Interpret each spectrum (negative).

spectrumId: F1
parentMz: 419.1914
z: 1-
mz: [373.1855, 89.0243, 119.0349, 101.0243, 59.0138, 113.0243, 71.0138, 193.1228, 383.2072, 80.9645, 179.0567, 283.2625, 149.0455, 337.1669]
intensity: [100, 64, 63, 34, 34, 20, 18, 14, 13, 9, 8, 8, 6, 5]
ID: The ion is C19H31O10-. Elutes at 3.9 min. CE 30.
Peak assignments: 373.1855 = C18H29O8- (CH2O2 lost) | 193.1228 = C12H17O2- | 179.0567 = C6H11O6- | 149.0455 = C5H9O5- | 119.0349 = C4H7O4- | 113.0243 = C5H5O3- | 101.0243 = C4H5O3- | 89.0243 = C3H5O3- | 71.0138 = C3H3O2- | 59.0138 = C2H3O2-

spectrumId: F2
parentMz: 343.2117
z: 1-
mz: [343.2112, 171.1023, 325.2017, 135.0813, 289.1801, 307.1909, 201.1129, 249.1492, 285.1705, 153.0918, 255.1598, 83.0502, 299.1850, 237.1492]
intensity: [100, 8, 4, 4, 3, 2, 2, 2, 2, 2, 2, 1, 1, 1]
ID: The ion is C18H31O6-. Elutes at 3.9 min. CE 30.
Peak assignments: 343.2112 = C18H31O6- (precursor) | 325.2017 = C18H29O5- (H2O lost) | 307.1909 = C18H27O4- (2 H2O lost) | 299.1850 = C16H27O5- (C2H4O lost) | 289.1801 = C18H25O3- (3 H2O lost) | 285.1705 = C15H25O5- (C3H6O lost) | 255.1598 = C14H23O4- (C4H8O2 lost) | 249.1492 = C15H21O3- (C3H10O3 lost) | 237.1492 = C14H21O3- | 201.1129 = C10H17O4- | 171.1023 = C9H15O3- | 153.0918 = C9H13O2- | 135.0813 = C9H11O- | 83.0502 = C5H7O-

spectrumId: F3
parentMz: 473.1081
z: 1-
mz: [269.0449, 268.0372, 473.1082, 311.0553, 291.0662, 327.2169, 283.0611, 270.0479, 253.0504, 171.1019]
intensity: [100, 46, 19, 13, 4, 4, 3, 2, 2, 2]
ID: Likely formula C23H22O11 ([M-H]-, ion C23H21O11-). Elutes at 3.9 min. CE 30.
Peak assignments: 473.1082 = C23H21O11- (precursor) | 311.0553 = C17H11O6- | 291.0662 = C18H11O4- | 269.0449 = C15H9O5- | 268.0372 = C15H8O5-•

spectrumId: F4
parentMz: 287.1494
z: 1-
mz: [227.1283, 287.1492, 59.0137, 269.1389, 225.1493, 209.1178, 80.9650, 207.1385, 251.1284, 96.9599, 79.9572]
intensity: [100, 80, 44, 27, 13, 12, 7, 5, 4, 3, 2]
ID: The ion is C14H23O6-. Elutes at 3.8 min. CE 30.
Peak assignments: 287.1492 = C14H23O6- (precursor) | 269.1389 = C14H21O5- (H2O lost) | 251.1284 = C14H19O4- (2 H2O lost) | 227.1283 = C12H19O4- (C2H4O2 lost) | 225.1493 = C13H21O3- (CH2O3 lost) | 209.1178 = C12H17O3- (C2H6O3 lost) | 207.1385 = C13H19O2- (CH4O4 lost) | 59.0137 = C2H3O2-

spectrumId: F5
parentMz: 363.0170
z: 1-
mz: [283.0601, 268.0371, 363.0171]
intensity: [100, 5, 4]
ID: Likely formula C16H12O8S ([M-H]-, ion C16H11O8S-). Elutes at 3.9 min. CE 30.
Peak assignments: 363.0171 = C16H11O8S- (precursor) | 283.0601 = C16H11O5- (SO3 lost)

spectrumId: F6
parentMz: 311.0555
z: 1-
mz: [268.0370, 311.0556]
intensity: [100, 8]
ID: Likely formula C17H12O6 ([M-H]-, ion C17H11O6-). Elutes at 3.9 min. CE 30.
Peak assignments: 311.0556 = C17H11O6- (precursor) | 268.0370 = C15H8O5-•

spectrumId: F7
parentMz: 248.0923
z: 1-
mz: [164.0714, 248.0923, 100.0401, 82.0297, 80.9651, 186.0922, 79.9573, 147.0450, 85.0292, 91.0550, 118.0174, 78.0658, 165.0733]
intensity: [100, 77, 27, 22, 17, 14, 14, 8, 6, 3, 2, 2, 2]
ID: Likely formula C13H15NO4 ([M-H]-, ion C13H14NO4-). Elutes at 3.8 min. CE 30.
Peak assignments: 248.0923 = C13H14NO4- (precursor) | 186.0922 = C12H12NO- (CH2O3 lost) | 164.0714 = C9H10NO2- (C4H4O2 lost) | 147.0450 = C9H7O2- | 100.0401 = C4H6NO2- | 85.0292 = C4H5O2- | 82.0297 = C4H4NO-
Candidates for C13H15NO4 [M-H]-, with the chance of each: O=C(C=CCO)NC(Cc1ccccc1)C(=O)O (in silico), p=11% | none of these, p=89%

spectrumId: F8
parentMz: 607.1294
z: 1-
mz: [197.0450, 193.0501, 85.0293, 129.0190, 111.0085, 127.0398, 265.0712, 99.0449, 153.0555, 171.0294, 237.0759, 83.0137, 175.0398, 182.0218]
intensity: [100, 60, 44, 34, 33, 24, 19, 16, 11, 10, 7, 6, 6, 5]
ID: Likely formula C27H28O16 ([M-H]-, ion C27H27O16-). Elutes at 3.9 min. CE 30.
Peak assignments: 265.0712 = C13H13O6- | 237.0759 = C12H13O5- | 197.0450 = C9H9O5- | 193.0501 = C10H9O4- | 175.0398 = C10H7O3- | 171.0294 = C7H7O5- | 153.0555 = C8H9O3- | 129.0190 = C5H5O4- | 127.0398 = C6H7O3- | 111.0085 = C5H3O3- | 99.0449 = C5H7O2- | 85.0293 = C4H5O2- | 83.0137 = C4H3O2-

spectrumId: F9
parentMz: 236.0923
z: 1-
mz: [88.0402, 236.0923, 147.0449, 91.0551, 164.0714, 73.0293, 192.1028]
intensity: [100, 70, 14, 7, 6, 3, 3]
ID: N-lactoyl-phenylalanine, C12H15NO4, [M-H]-, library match (level 2). SMILES CC(O)C(=O)NC(Cc1ccccc1)C(=O)O. Elutes at 3.8 min. CE 30.
Peak assignments: 236.0923 = C12H14NO4- (precursor) | 192.1028 = C11H14NO2- (CO2 lost) | 164.0714 = C9H10NO2- (piece *NC(Cc1ccccc1)C(=O)O) | 147.0449 = C9H7O2- (piece *C(Cc1ccccc1)C(=O)O) | 91.0551 = C7H7- (piece *Cc1ccccc1) | 88.0402 = C3H6NO2- | 73.0293 = C3H5O2-

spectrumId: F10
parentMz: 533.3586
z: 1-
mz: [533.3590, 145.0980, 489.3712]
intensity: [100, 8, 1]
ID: Likely formula C30H50N2O6 ([M-H]-, ion C30H49N2O6-). Likely class: Steroids and steroid derivatives. Elutes at 3.9 min. CE 30.
Peak assignments: 533.3590 = C30H49N2O6- (precursor) | 145.0980 = C6H13N2O2-
Candidates for C30H50N2O6 [M-H]-, with the chance of each: CC(CCC(=O)NC(CCCCN)C(=O)O)C1CCC2C3C(O)CC4CC(O)CCC4(C)C3CC(=O)C12C (in silico), p=9% | CC(CCC(=O)NC(CCCCN)C(=O)O)C1CCC2C3C(=O)C(O)C4CC(O)CCC4(C)C3CCC12C (in silico), p=6% | none of these, p=85%

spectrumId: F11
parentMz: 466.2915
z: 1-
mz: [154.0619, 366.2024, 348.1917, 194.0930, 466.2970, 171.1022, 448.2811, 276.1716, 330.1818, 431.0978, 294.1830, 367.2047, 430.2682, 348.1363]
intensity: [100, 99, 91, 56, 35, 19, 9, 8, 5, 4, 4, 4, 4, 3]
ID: Best ion formula, uncertain: C24H40N3O6-. Elutes at 3.8 min. CE 30.
Peak assignments: 448.2811 = C24H38N3O5- (H2O lost) | 366.2024 = C18H28N3O5- | 348.1917 = C18H26N3O4- | 276.1716 = C15H22N3O2- | 194.0930 = C9H12N3O2- | 171.1022 = C9H15O3- | 154.0619 = C6H8N3O2-

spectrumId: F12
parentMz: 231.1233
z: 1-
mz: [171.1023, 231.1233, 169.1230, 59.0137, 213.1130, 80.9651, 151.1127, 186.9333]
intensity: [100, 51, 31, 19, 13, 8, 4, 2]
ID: The ion is C11H19O5-. Elutes at 3.9 min. CE 30.
Peak assignments: 231.1233 = C11H19O5- (precursor) | 213.1130 = C11H17O4- (H2O lost) | 171.1023 = C9H15O3- (C2H4O2 lost) | 169.1230 = C10H17O2- (CH2O3 lost) | 151.1127 = C10H15O- (CH4O4 lost) | 59.0137 = C2H3O2-

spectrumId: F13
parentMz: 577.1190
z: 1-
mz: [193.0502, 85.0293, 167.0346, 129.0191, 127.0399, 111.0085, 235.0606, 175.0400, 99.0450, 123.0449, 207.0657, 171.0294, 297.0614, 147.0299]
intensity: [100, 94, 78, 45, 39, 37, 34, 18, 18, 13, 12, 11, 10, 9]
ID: Likely formula C26H26O15 ([M-H]-, ion C26H25O15-). Elutes at 3.9 min. CE 30.
Peak assignments: 297.0614 = C13H13O8- | 235.0606 = C12H11O5- | 207.0657 = C11H11O4- | 193.0502 = C10H9O4- | 175.0400 = C10H7O3- | 171.0294 = C7H7O5- | 167.0346 = C8H7O4- | 147.0299 = C5H7O5- | 129.0191 = C5H5O4- | 127.0399 = C6H7O3- | 123.0449 = C7H7O2- | 111.0085 = C5H3O3- | 99.0450 = C5H7O2- | 85.0293 = C4H5O2-

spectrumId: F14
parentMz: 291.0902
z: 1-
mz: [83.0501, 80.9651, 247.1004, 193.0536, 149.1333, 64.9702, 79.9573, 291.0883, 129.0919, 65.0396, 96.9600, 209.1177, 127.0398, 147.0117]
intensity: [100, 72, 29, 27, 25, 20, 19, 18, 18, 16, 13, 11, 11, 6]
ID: Likely formula C12H20O6S ([M-H]-, ion C12H19O6S-). Elutes at 3.9 min. CE 30.
Peak assignments: 291.0883 = C12H19O6S- (precursor) | 247.1004 = C11H19O4S- (CO2 lost) | 209.1177 = C12H17O3- (H2O3S lost) | 193.0536 = C7H13O4S- (C5H6O2 lost) | 149.1333 = C11H17- | 147.0117 = C5H7O3S- | 129.0919 = C7H13O2- | 127.0398 = C6H7O3- | 96.9600 = HO4S- | 83.0501 = C5H7O- | 80.9651 = HO3S- | 65.0396 = C5H5- | 64.9702 = HO2S-

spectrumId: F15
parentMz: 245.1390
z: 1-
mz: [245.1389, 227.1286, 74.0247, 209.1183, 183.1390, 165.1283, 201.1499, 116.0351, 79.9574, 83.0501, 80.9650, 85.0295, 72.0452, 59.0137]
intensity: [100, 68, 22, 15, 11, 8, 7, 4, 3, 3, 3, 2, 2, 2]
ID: Likely formula C12H22O5 ([M-H]-, ion C12H21O5-). Elutes at 3.9 min. CE 30.
Peak assignments: 245.1389 = C12H21O5- (precursor) | 227.1286 = C12H19O4- (H2O lost) | 209.1183 = C12H17O3- (2 H2O lost) | 201.1499 = C11H21O3- (CO2 lost) | 183.1390 = C11H19O2- (CH2O3 lost) | 165.1283 = C11H17O- (CH4O4 lost) | 83.0501 = C5H7O-
Candidates for C12H22O5 [M-H]-, with the chance of each: 5-hydroxydodecanedioic acid, O=C(O)CCCCCCC(O)CCCC(=O)O, p=20% | 6-hydroxydodecanedioic acid, O=C(O)CCCCCC(O)CCCCC(=O)O, p=16% | 4-hydroxydodecanedioic acid, O=C(O)CCCCCCCC(O)CCC(=O)O (in silico), p=6% | none of these, p=58%

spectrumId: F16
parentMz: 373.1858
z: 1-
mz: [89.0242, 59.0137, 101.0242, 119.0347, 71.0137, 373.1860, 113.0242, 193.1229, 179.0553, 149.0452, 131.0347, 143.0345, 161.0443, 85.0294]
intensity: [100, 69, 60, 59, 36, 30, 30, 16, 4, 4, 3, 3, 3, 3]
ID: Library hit: 2-[2-[(Z)-pent-2-enyl]-3-[3,4,5-trihydroxy-6-(hydroxymethyl)oxan-2-yl]oxycyclopentyl]acetic acid; C18H30O8; [M-H]-; CCC=CCC1C(CC(=O)O)CCC1OC1OC(CO)C(O)C(O)C1O. A positional isomer or stereoisomer could give the same spectrum. Elutes at 3.9 min. CE 30.
Peak assignments: 373.1860 = C18H29O8- (precursor) | 193.1229 = C12H17O2- | 119.0347 = C4H7O4- | 113.0242 = C5H5O3- | 101.0242 = C4H5O3- | 89.0242 = C3H5O3- | 71.0137 = C3H3O2- | 59.0137 = C2H3O2-

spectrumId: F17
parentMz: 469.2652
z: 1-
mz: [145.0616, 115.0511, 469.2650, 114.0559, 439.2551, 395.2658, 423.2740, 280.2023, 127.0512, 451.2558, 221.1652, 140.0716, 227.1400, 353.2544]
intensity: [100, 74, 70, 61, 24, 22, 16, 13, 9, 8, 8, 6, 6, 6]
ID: Likely formula C22H38N4O7 ([M-H]-, ion C22H37N4O7-). Elutes at 3.9 min. CE 30.
Peak assignments: 469.2650 = C22H37N4O7- (precursor) | 451.2558 = C22H35N4O6- (H2O lost) | 439.2551 = C21H35N4O6- (CH2O lost) | 395.2658 = C20H35N4O4- (C2H2O3 lost) | 280.2023 = C15H26N3O2- | 227.1400 = C11H19N2O3- | 221.1652 = C13H21N2O- | 145.0616 = C5H9N2O3- | 140.0716 = C7H10NO2- | 127.0512 = C5H7N2O2- | 115.0511 = C4H7N2O2- | 114.0559 = C5H8NO2-

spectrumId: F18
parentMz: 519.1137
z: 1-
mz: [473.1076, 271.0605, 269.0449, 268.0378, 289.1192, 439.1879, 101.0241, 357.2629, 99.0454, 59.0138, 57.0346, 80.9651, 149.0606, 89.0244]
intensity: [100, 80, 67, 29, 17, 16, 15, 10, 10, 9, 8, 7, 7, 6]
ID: The ion is C24H23O13-. Elutes at 3.9 min. CE 30.
Peak assignments: 473.1076 = C23H21O11- (CH2O2 lost) | 271.0605 = C15H11O5- | 269.0449 = C15H9O5- | 268.0378 = C15H8O5-• | 149.0606 = C9H9O2- | 101.0241 = C4H5O3- | 99.0454 = C5H7O2- | 89.0244 = C3H5O3- | 59.0138 = C2H3O2- | 57.0346 = C3H5O-

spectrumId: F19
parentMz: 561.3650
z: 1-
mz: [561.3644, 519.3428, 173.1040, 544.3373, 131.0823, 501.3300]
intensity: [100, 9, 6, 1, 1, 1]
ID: Likely formula C30H50N4O6 ([M-H]-, ion C30H49N4O6-). Likely class: Steroids and steroid derivatives. Elutes at 4.0 min. CE 30.
Peak assignments: 561.3644 = C30H49N4O6- (precursor) | 544.3373 = C30H46N3O6- (NH3 lost) | 519.3428 = C29H47N2O6- (CH2N2 lost) | 173.1040 = C6H13N4O2- | 131.0823 = C5H11N2O2-
Candidates for C30H50N4O6 [M-H]-, with the chance of each: CC(CCC(=O)NC(CCCNC(=N)N)C(=O)O)C1CCC2C3C(O)CC4CC(=O)CCC4(C)C3CC(O)C12C (in silico), p=10% | CC(CCC(=O)NC(CCCNC(=N)N)C(=O)O)C1CCC2C3C(=O)C(O)C4CC(O)CCC4(C)C3CCC12C (in silico), p=4% | none of these, p=86%

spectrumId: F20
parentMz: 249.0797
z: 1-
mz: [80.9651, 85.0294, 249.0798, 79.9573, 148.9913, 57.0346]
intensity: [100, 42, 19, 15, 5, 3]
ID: Likely formula C10H18O5S ([M-H]-, ion C10H17O5S-). Elutes at 3.9 min. CE 30.
Peak assignments: 249.0798 = C10H17O5S- (precursor) | 148.9913 = C4H5O4S- | 85.0294 = C4H5O2- | 80.9651 = HO3S-

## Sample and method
Source: Mus musculus
Mass spectrometer: Thermo Orbitrap Exploris 120
Preparation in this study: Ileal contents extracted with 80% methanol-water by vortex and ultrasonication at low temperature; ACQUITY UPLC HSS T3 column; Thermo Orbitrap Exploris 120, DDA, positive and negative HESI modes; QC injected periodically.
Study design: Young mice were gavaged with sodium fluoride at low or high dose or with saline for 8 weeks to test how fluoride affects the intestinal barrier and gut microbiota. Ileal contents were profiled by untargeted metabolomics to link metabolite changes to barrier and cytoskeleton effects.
Dose: 24 mg/kg
Strain: C57BL/6J
Extract: 80% methanol-water
Material: ileal contents
Time: 8 weeks
Treatment: sodium fluoride (gavage)
Dataset: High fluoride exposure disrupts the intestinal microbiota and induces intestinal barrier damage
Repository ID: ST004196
